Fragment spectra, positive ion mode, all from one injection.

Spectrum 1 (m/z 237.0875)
202.0501 | 31 = C11H8NO3+ loss of H2O + NH3
192.0656 | 67 = C10H10NO3+ loss of CH3NO
174.0550 | 66 = C10H8NO2+ loss of CH5NO2
150.0550 | 31 = C8H8NO2+ loss of C3H5NO2
146.0601 | 73 = C9H8NO+ loss of C2H5NO3
136.0759 | 100 = C8H10NO+
94.0651 | 41 = C6H8N+
86.0965 | 68
84.0808 | 33 = C5H10N+
72.0810 | 28
Annotation: Tentative: Formylkynurenine (C11H12N2O4, [M+H]+), NC(CC(=O)c1ccccc1NC=O)C(=O)O, or a close isomer. Eluted at 40 s.

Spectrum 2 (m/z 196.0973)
179.0729 | 25
147.0442 | 13 = C9H7O2+ loss of CH7NO
137.0810 | 10
137.0600 | 49 = C8H9O2+ loss of C2H5NO
136.0759 | 100 = C8H10NO+ loss of C2H4O2
120.0809 | 14
119.0493 | 19 = C8H7O+ loss of C2H7NO2
110.0713 | 10
84.0808 | 15
70.0654 | 8
Annotation: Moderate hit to Tyrosine methyl ester, COC(=O)C(N)Cc1ccc(O)cc1; C10H13NO3 as [M+H]+. The formula is firmer than the structure. Eluted at 47 s.

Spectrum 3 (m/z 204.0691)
204.0690 | 39 = C8H14NO3S+ precursor
187.0617 | 11
186.0585 | 100 = C8H12NO2S+ loss of H2O
140.0530 | 36 = C7H10NS+ loss of CH2O2 + H2O
138.0552 | 11 = C7H8NO2+ loss of CH6OS
132.1021 | 22 = C6H14NO2+ loss of C2OS
132.0115 | 16 = C4H6NO2S+ loss of C4H8O
86.0965 | 36 = C5H12N+
86.0059 | 14 = C3H4NS+
82.0652 | 41 = C5H8N+
Annotation: Ion formula probably C8H14NO3S+. Eluted at 49 s.

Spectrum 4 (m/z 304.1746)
304.1746 | 100 = C14H26NO6+ precursor
245.1017 | 17 = C11H17O6+ loss of C3H9N
227.0913 | 23 = C11H15O5+ loss of C3H11NO
161.0816 | 16 = C7H13O4+
145.0972 | 15
143.0705 | 40 = C7H11O3+
125.0599 | 57 = C7H9O2+
85.0285 | 78 = C4H5O2+
74.0603 | 12 = C3H8NO+
60.0812 | 20 = C3H10N+
Annotation: Fragments are those of a acylcarnitine. Mass fits CAR 7:1;O2, C14H25NO6, as [M+H]+. Eluted at 74 s.

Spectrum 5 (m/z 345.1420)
345.1385 | 10
182.0813 | 6 = C9H12NO3+
137.0794 | 9
136.0760 | 100 = C8H10NO+
119.0493 | 5 = C8H7O+
102.0913 | 7 = C5H12NO+
86.0965 | 9 = C5H12N+
72.0811 | 15
70.0654 | 5
Annotation: Level 3: C18H20N2O5 | [M+H]+ | Tyr-Tyr or isomer | NC(Cc1ccc(O)cc1)C(=O)NC(Cc1ccc(O)cc1)C(=O)O. Eluted at 76 s.

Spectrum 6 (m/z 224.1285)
155.9769 | 28
149.0963 | 39 = C10H13O+ loss of C2H5NO2
136.0759 | 82 = C8H10NO+ loss of C4H8O2
129.1024 | 34
121.1013 | 100
120.0809 | 60 = C8H10N+
107.0856 | 75 = C8H11+
93.0699 | 60 = C7H9+
86.0973 | 36 = C5H12N+
84.0808 | 45 = C5H10N+
Annotation: Ion formula C12H18NO3+; adduct and structure open. Class: Carboxylic acids and derivatives. Eluted at 80 s.

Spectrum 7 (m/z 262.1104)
262.1102 | 13 = C11H20NO4S+ precursor
206.0482 | 16 = C7H12NO4S+ loss of C4H8
178.0532 | 4 = C6H12NO3S+ loss of C5H8O
126.0220 | 21 = C2H8NO3S+
123.1169 | 36 = C9H15+
110.1045 | 10
109.1012 | 100 = C8H13+
81.0700 | 6 = C6H9+
69.0701 | 6 = C5H9+
67.0545 | 12 = C5H7+
Annotation: Ion formula C11H20NO4S+; adduct and structure open. Eluted at 98 s.

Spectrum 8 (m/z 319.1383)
143.1069 | 20 = C8H15O2+
141.0184 | 12 = C6H5O4+
131.0340 | 9 = C5H7O4+
126.0995 | 10
125.0962 | 100 = C8H13O+
113.0233 | 9 = C5H5O3+
107.0855 | 23 = C8H11+
86.0964 | 10
85.0284 | 17 = C4H5O2+
81.0700 | 27 = C6H9+
Annotation: Ion formula C14H23O8+; adduct and structure open. Eluted at 129 s.

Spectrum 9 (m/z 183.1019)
165.0910 | 58 = C10H13O2+ loss of H2O
139.0755 | 11 = C8H11O2+ loss of C2H4O
137.0963 | 100 = C9H13O+ loss of CH2O2
131.9744 | 11
124.0759 | 37
113.9638 | 23
109.1013 | 32 = C8H13+ loss of C2H2O3
95.0855 | 23 = C7H11+ loss of C3H4O3
95.0491 | 16 = C6H7O+ loss of C4H8O2
93.0699 | 12 = C7H9+ loss of C3H6O3
Annotation: Likely formula C10H14O3 ([M+H]+, ion C10H15O3+). Eluted at 133 s.

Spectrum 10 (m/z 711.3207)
493.1923 | 11
249.1230 | 31 = C13H17N2O3+
245.0763 | 10 = C9H13N2O6+
222.1317 | 15
221.1284 | 100 = C12H17N2O2+
201.1236 | 12 = C9H17N2O3+
120.0809 | 32 = C8H10N+
101.0709 | 11 = C4H9N2O+
86.0965 | 44 = C5H12N+
70.0654 | 18 = C4H8N+
Annotation: Likely formula C31H46N6O13 ([M+H]+, ion C31H47N6O13+). Class: Carboxylic acids and derivatives. Eluted at 134 s.

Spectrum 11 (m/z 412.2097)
412.2088 | 18 = C17H35NO8P+ precursor
185.0772 | 5
184.0735 | 89 = C5H15NO4P+
124.9999 | 5 = C2H6O4P+
120.0808 | 10 = C8H10N+
105.1103 | 6
104.1070 | 100 = C5H14NO+
86.0965 | 31 = C5H12N+
72.0810 | 7 = C4H10N+
70.0654 | 14 = C4H8N+
Annotation: Likely formula C17H34NO8P ([M+H]+, ion C17H35NO8P+). Eluted at 142 s.

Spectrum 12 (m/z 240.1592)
240.1592 | 44 = C13H22NO3+ precursor
172.0968 | 42 = C8H14NO3+ loss of C5H8
165.1274 | 32 = C11H17O+ loss of C2H5NO2
137.1327 | 40 = C10H17+
123.1169 | 100 = C9H15+
109.0649 | 21 = C7H9O+
95.0855 | 19 = C7H11+
81.0700 | 29 = C6H9+
76.0395 | 71 = C2H6NO2+
69.0702 | 44 = C5H9+
Annotation: Likely formula C13H21NO3 ([M+H]+, ion C13H22NO3+). Eluted at 156 s.
Chance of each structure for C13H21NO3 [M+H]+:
CC(C)=CCCC(C)=CCC(=O)NCC(=O)O (in silico), p=0.10
C=C(C)C(CC=C(C)C)CC(=O)NCC(=O)O (in silico), p=0.04
other, p=0.86

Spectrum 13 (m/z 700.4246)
429.2708 | 29
233.1491 | 28 = C10H21N2O4+
197.1287 | 54 = C10H17N2O2+
185.1284 | 22 = C9H17N2O2+
185.0923 | 27 = C8H13N2O3+
169.1335 | 100 = C9H17N2O+
157.0970 | 19 = C7H13N2O2+
86.0964 | 68 = C5H12N+
72.0810 | 56 = C4H10N+
70.0654 | 96 = C4H8N+
Annotation: Likely formula C32H57N7O10 ([M+H]+, ion C32H58N7O10+). Eluted at 163 s.

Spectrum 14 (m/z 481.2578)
481.2583 | 100 = C21H41N2O8S+ precursor
356.2425 | 55 = C19H34NO5+
231.1589 | 42 = C12H23O4+
180.1020 | 28 = C10H14NO2+
149.1326 | 26 = C11H17+
137.0599 | 49 = C8H9O2+
126.0221 | 63 = C2H8NO3S+
86.0964 | 51 = C5H12N+
85.0285 | 91 = C4H5O2+
60.0812 | 27 = C3H10N+
Annotation: Likely formula C21H40N2O8S ([M+H]+, ion C21H41N2O8S+). Eluted at 170 s.
Chance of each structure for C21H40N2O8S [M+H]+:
C[N+](C)(C)CC(CC(=O)[O-])OC(=O)CCCCCCCCCCC(=O)NCCS(=O)(=O)O (in silico), p=0.21
other, p=0.79

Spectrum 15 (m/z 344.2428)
344.2430 | 100 = C18H34NO5+ precursor
201.1485 | 19 = C11H21O3+
137.1327 | 88 = C10H17+
123.1169 | 20 = C9H15+
95.0855 | 21 = C7H11+
86.0964 | 26 = C5H12N+
85.0284 | 49 = C4H5O2+
81.0700 | 26 = C6H9+
70.0654 | 20 = C4H8N+
60.0812 | 18 = C3H10N+
Annotation: CAR 11:1;O, C18H33NO5, [M+H]+; acylcarnitine by its class-specific fragments. The places of the oxygens and of any double bond are not determined. Eluted at 175 s.

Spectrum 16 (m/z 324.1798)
306.1694 | 39 = C17H24NO4+ loss of H2O
278.1740 | 57 = C16H24NO3+ loss of CH2O2
260.1640 | 50 = C16H22NO2+ loss of CH2O2 + H2O
231.1376 | 27 = C15H19O2+ loss of C2H7NO3
189.1275 | 27 = C13H17O+
121.1012 | 38
112.0757 | 100 = C6H10NO+
107.0855 | 25 = C8H11+
95.0855 | 56 = C7H11+
93.0698 | 51 = C7H9+
Annotation: Likely formula C17H25NO5 ([M+H]+, ion C17H26NO5+). Eluted at 177 s.

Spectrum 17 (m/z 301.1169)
301.1170 | 16 = C16H17N2O4+ precursor
283.1072 | 19 = C16H15N2O3+ loss of H2O
257.1283 | 30 = C15H17N2O2+ loss of CO2
256.1169 | 18
255.1125 | 100 = C15H15N2O2+ loss of CH2O2
241.0969 | 24 = C14H13N2O2+ loss of C2H4O2
227.1179 | 17 = C14H15N2O+ loss of C2H2O3
180.1019 | 41 = C10H14NO2+
148.0758 | 70 = C9H10NO+
124.0759 | 13 = C7H10NO+
Annotation: Likely formula C16H16N2O4 ([M+H]+, ion C16H17N2O4+). Eluted at 184 s.

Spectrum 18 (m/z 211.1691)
193.1591 | 18 = C13H21O+ loss of H2O
139.1120 | 24 = C9H15O+ loss of C4H8O
125.0963 | 32 = C8H13O+ loss of C5H10O
123.1170 | 16 = C9H15+ loss of C4H8O2
121.1013 | 100
107.0856 | 24 = C8H11+
93.0699 | 20 = C7H9+
81.0700 | 20 = C6H9+
71.0494 | 25 = C4H7O+
57.0340 | 27 = C3H5O+
Annotation: Likely formula C13H22O2 ([M+H]+, ion C13H23O2+). Eluted at 187 s.

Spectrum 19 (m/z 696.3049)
696.3073 | 14 = C35H46N5O8S+ precursor
573.2365 | 11
451.1727 | 19
450.1696 | 100
325.1543 | 14
301.1539 | 13
299.1384 | 13
284.1506 | 13
283.1436 | 24
180.1021 | 11 = C10H14NO2+
Annotation: Likely formula C35H45N5O8S ([M+H]+, ion C35H46N5O8S+). Eluted at 193 s.

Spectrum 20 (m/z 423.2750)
405.2640 | 25 = C24H37O5+ loss of H2O
388.2560 | 31
387.2530 | 93 = C24H35O4+ loss of 2 H2O
370.2453 | 32
369.2425 | 100 = C24H33O3+ loss of 3 H2O
353.2477 | 26
351.2318 | 63 = C24H31O2+ loss of H8O4
341.2475 | 34
185.1327 | 30 = C14H17+
95.0855 | 26 = C7H11+
Annotation: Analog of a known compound (CC(CCC(=O)O)C1CCC2C3C(=O)C(O)C4CC(O)CCC4(C)C3CCC12C); mass difference +15.9949, +O. Formula C24H38O6, [M+H]+. Treat the relationship as a lead only. Eluted at 219 s.

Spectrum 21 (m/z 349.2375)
331.2323 | 100
313.2147 | 100 = C21H29O2+ loss of 2 H2O
303.1948 | 49 = C19H27O3+ loss of C2H6O
285.1891 | 64
196.1699 | 53
161.1325 | 75 = C12H17+
149.1326 | 65 = C11H17+
147.1170 | 51 = C11H15+
126.0221 | 73
81.0700 | 76 = C6H9+
Annotation: Ion formula C21H33O4+; adduct and structure open. Eluted at 222 s.

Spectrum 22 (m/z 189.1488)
139.1120 | 93 = C9H15O+ loss of CH6O2
121.1013 | 76
111.1171 | 20 = C8H15+ loss of C2H6O3
97.1013 | 45 = C7H13+ loss of C3H8O3
97.0649 | 29 = C6H9O+ loss of C4H12O2
95.0855 | 33 = C7H11+ loss of C3H10O3
93.0699 | 47 = C7H9+ loss of C3H12O3
81.0700 | 57 = C6H9+
69.0702 | 100 = C5H9+
55.0547 | 18 = C4H7+
Annotation: Level 3: related to the [M+H]+ ion of 10-Methoxy-10-oxodecanoic acid, COC(=O)CCCCCCCCC(=O)O, with -CO (-27.9949 Da). That gives C10H20O3 ([M+H]+). Treat the relationship as a lead only. Eluted at 227 s.

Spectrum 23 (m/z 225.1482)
151.1118 | 16 = C10H15O+ loss of C3H6O2
124.1203 | 10
123.1169 | 100 = C9H15+
109.1012 | 5 = C8H13+
95.0855 | 4 = C7H11+
81.0700 | 33 = C6H9+
67.0546 | 5 = C5H7+
Annotation: Ion formula C13H21O3+; adduct and structure open. Eluted at 227 s.

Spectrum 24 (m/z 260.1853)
225.1483 | 43 = C13H21O3+ loss of H2O + NH3
200.2014 | 13
187.1329 | 19 = C10H19O3+ loss of C3H7NO
151.1139 | 21
124.1203 | 9
123.1169 | 100 = C9H15+
109.1013 | 11 = C8H13+
85.0648 | 19 = C5H9O+
81.0700 | 16 = C6H9+
57.0340 | 9 = C3H5O+
Annotation: Likely formula C13H22O4 ([M+NH4]+, ion C13H26NO4+). Eluted at 229 s.

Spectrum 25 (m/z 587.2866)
587.2869 | 28 = C33H39N4O6+ precursor
465.2243 | 55 = C28H33O6+
464.2182 | 100 = C26H30N3O5+
463.2085 | 20 = C28H31O6+
462.2024 | 28 = C26H28N3O5+
406.2121 | 22 = C24H28N3O3+
348.2068 | 33 = C22H26N3O+
346.1912 | 44 = C22H24N3O+
343.1650 | 21 = C19H23N2O4+
299.1383 | 17 = C17H19N2O3+
Annotation: Likely formula C33H38N4O6 ([M+H]+, ion C33H39N4O6+). Eluted at 230 s.
Chance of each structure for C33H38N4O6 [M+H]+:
C=CC1=C(C)C(Cc2[nH]c(C=c3[nH]c(=CC4=NC(=O)C(C)C4=CC)c(C)c3CCC(=O)O)c(CCC(=O)O)c2C)NC1=O, p=0.22
other, p=0.78

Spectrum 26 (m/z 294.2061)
219.1744 | 51 = C15H23O+ loss of C2H5NO2
201.1641 | 36 = C15H21+ loss of C2H7NO3
177.1639 | 54 = C13H21+
159.1168 | 34 = C12H15+
121.1013 | 100
109.1013 | 49 = C8H13+
107.0856 | 34 = C8H11+
95.0855 | 50 = C7H11+
81.0700 | 48 = C6H9+
76.0395 | 36 = C2H6NO2+
Annotation: Ion formula C17H28NO3+; adduct and structure open. Eluted at 244 s.

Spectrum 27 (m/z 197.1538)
179.1432 | 20 = C12H19O+ loss of H2O
161.1324 | 13 = C12H17+ loss of 2 H2O
125.0962 | 86 = C8H13O+ loss of C4H8O
123.1169 | 40 = C9H15+ loss of C3H6O2
121.1013 | 49
107.0855 | 70 = C8H11+ loss of C4H10O2
93.0699 | 26 = C7H9+
81.0700 | 26 = C6H9+
74.0966 | 14
57.0340 | 100 = C3H5O+
Annotation: Ion formula C12H21O2+; adduct and structure open. Eluted at 251 s.

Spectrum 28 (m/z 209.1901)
135.1170 | 48 = C10H15+ loss of C4H10O
121.1013 | 28
109.1013 | 100 = C8H13+
107.0856 | 42 = C8H11+
95.0855 | 69 = C7H11+
93.0699 | 45 = C7H9+
85.0649 | 25 = C5H9O+
81.0700 | 52 = C6H9+
69.0702 | 76 = C5H9+
67.0546 | 29 = C5H7+
Annotation: Ion formula C14H25O+; adduct and structure open. Eluted at 254 s.

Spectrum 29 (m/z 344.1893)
344.1891 | 75 = C17H30NO4S+ precursor
240.1958 | 26 = C14H26NO2+
239.1463 | 95 = C14H23OS+
223.1723 | 34
222.1853 | 100 = C14H24NO+
219.1381 | 27 = C14H19O2+
155.1431 | 46 = C10H19O+
135.1170 | 26 = C10H15+
95.0855 | 45 = C7H11+
81.0700 | 43 = C6H9+
Annotation: Likely formula C17H29NO4S ([M+H]+, ion C17H30NO4S+). Class: Carboxylic acids and derivatives. Eluted at 256 s.

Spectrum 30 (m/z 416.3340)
416.3364 | 58 = C23H46NO5+ precursor
399.3269 | 16
147.1170 | 15 = C11H15+
121.1014 | 14
109.1013 | 19 = C8H13+
107.0856 | 14 = C8H11+
95.0855 | 22 = C7H11+
85.0285 | 100 = C4H5O2+
81.0700 | 18 = C6H9+
60.0812 | 14 = C3H10N+
Annotation: Likely formula C23H45NO5 ([M+H]+, ion C23H46NO5+). Eluted at 267 s.

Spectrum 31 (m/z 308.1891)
277.2154 | 15
126.0221 | 100 = C2H8NO3S+
109.1013 | 13 = C8H13+
107.0856 | 10
99.0805 | 11
95.0856 | 16 = C7H11+
81.0700 | 15 = C6H9+
71.0858 | 18 = C5H11+
67.0546 | 10 = C5H7+
57.0704 | 14 = C4H9+
Annotation: [M+H]+ of C14H29NO4S. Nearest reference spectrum Tau-C12:0, S(=O)(=O)(O)CCNC(=O)CCCCCCCCCCC; the fit is partial, so an isomer is as likely. Chain, branch and double-bond positions are not determined. Eluted at 273 s.

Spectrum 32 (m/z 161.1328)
161.1324 | 100 = C12H17+ precursor
139.9824 | 19
133.1013 | 45 = C10H13+ loss of C2H4
131.0510 | 14
119.0856 | 62 = C9H11+ loss of C3H6
105.0699 | 67 = C8H9+ loss of C4H8
93.0700 | 24 = C7H9+ loss of C5H8
91.0541 | 31 = C7H7+ loss of C5H10
81.0700 | 25 = C6H9+ loss of C6H8
79.0551 | 12 = C6H7+ loss of C6H10
Annotation: Ion formula C12H17+; adduct and structure open. Eluted at 276 s.

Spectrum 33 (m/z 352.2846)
352.2847 | 28 = C21H38NO3+ precursor
318.2502 | 20
317.2471 | 73 = C21H33O2+ loss of H2O + NH3
300.2395 | 26
299.2361 | 100 = C21H31O+ loss of 2 H2O + NH3
281.2257 | 36 = C21H29+ loss of H9NO3
159.1168 | 15 = C12H15+
151.1118 | 18
147.1170 | 13 = C11H15+
85.0649 | 17
Annotation: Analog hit: ChenoDeoxyCholic acid | CC(CCC(=O)O)C1CCC2C3C(O)CC4CC(O)CCC4(C)C3CCC12C | [M+NH4]+ | delta -58.0419 | -C3H6O. Ion C21H38NO3+, neutral C21H34O3. The link is tentative. Eluted at 285 s.

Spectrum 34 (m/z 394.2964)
394.2954 | 56 = C23H40NO4+ precursor
135.1170 | 7 = C10H15+
121.1013 | 10
109.1013 | 7 = C8H13+
107.0856 | 11 = C8H11+
95.0855 | 12 = C7H11+
93.0699 | 13 = C7H9+
85.0285 | 100 = C4H5O2+
81.0700 | 13 = C6H9+
60.0812 | 19 = C3H10N+
Annotation: Ion formula C23H40NO4+; adduct and structure open. Class: Fatty Acyls. Eluted at 294 s.

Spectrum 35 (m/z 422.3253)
422.3266 | 57 = C25H44NO4+ precursor
144.1020 | 6 = C7H14NO2+
109.1013 | 8 = C8H13+
95.0855 | 18 = C7H11+
93.0699 | 6 = C7H9+
85.0285 | 100 = C4H5O2+
81.0700 | 18 = C6H9+
69.0702 | 6 = C5H9+
67.0546 | 12 = C5H7+
60.0812 | 20 = C3H10N+
Annotation: Level 3: CAR 18:3 | C25H43NO4 | [M+H]+. Eluted at 305 s.

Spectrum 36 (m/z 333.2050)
333.2036 | 100 = C20H29O4+ precursor
317.2105 | 16
121.1014 | 19
107.0857 | 18 = C8H11+
95.0855 | 29 = C7H11+
93.0699 | 20 = C7H9+
83.0856 | 22 = C6H11+
81.0700 | 26 = C6H9+
71.0858 | 19
69.0702 | 25 = C5H9+
Annotation: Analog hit: FA 18:4;O | [M+H-H2O]+ | delta +58.0055 | +C2H2O2. That gives C20H29O4+. The link is tentative. Eluted at 306 s.

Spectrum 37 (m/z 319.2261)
187.1121 | 22 = C13H15O+
169.1012 | 23 = C13H13+
151.1119 | 33 = C10H15O+
119.0857 | 40 = C9H11+
117.0700 | 29 = C9H9+
99.0805 | 72
93.0699 | 23 = C7H9+
91.0542 | 27 = C7H7+
81.0701 | 25 = C6H9+
71.0858 | 100 = C5H11+
Annotation: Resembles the [M+H]+ spectrum of 9-hydroxy-1,4a-dimethyl-7-propan-2-yl-2,3,4,9,10,10a-hexahydrophenanthrene-1-carboxylic acid (CC(C)c1ccc2c(c1)C(O)CC1C(C)(C(=O)O)CCCC21C, m/z 317.2111); the precursor differs by +H2. So [M+H]+ of C20H30O3. The formula is firmer than the structure. Eluted at 321 s.

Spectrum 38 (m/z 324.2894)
293.2103 | 89
265.2520 | 72 = C18H33O+ loss of C2H5NO
247.2416 | 79 = C18H31+ loss of C2H7NO2
135.1169 | 63 = C10H15+
97.1012 | 71 = C7H13+
95.0855 | 67 = C7H11+
83.0856 | 74 = C6H11+
71.0858 | 100 = C5H11+
69.0701 | 67 = C5H9+
57.0703 | 97 = C4H9+
Annotation: Ion formula C20H38NO2+; adduct and structure open. Eluted at 329 s.

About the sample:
Organism or sample type: Mus musculus
Acquired on: Q-Exactive
Study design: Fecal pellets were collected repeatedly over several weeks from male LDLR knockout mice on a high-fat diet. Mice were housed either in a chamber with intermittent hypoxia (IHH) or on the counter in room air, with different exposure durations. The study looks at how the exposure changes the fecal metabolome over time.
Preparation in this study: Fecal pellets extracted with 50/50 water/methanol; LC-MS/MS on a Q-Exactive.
Run details: setting: On counter; cage: 12; dose: 4 weeks; genotype: LDLR knockout; time: collection 4; extract: 50/50 water/methanol; medium: high-fat diet; latitude and longitude as deposited: 32.84 N, 117.26 W; treatment: room air control; material: feces
Data set: Mouse Fecal Metabolites
Accession: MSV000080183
